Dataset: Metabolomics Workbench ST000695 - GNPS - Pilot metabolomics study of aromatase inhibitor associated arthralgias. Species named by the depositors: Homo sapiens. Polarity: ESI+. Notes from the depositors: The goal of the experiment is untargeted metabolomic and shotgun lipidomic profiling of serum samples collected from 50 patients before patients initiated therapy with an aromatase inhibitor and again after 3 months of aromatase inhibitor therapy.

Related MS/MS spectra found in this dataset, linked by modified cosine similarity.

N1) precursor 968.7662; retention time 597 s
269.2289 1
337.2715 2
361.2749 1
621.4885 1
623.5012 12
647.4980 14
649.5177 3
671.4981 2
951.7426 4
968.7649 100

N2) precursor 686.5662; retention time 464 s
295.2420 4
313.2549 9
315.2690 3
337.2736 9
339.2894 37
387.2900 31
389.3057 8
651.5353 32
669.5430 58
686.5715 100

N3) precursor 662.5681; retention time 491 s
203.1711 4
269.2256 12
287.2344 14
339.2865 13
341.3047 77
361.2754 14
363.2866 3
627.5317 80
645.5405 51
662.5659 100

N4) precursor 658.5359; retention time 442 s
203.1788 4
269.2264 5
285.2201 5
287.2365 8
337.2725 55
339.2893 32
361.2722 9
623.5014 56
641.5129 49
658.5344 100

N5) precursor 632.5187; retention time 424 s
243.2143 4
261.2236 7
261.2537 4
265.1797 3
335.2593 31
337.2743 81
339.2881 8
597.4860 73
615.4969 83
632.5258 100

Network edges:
N4 to N3: +4.0322, +H4
N4 to N1: +310.2303, +C22H30O
N5 to N4: +26.0172, +C2H2
N4 to N2: +28.0303, +C2H4

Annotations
N3: diacylglycerol; DG 18:0_20:4; C41H72O5; [M+NH4]+. Chain lengths come from the fragments; sn-positions and double-bond positions are open.
N4: Level 3: DG 38:6 | C41H68O5 | [M+NH4]+. Sum composition; the individual chains are not resolved.
N1: C63H98O6, [M+NH4]+: TG 60:12 or an isomer (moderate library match).
N5: Assigned ions: 615.4969 C39H67O5+, 597.4860 C39H65O4+, 337.2743 C21H37O3+. Ion C39H70NO5+, likely [M+NH4]+ of C39H66O5; structure open. (p = 0.98)
N2: Main product ions: 669.5430 C43H73O5+, 339.2894 C21H39O3+. Ion C43H76NO5+, likely [M+NH4]+ of C43H72O5; structure open. (p = 0.98)
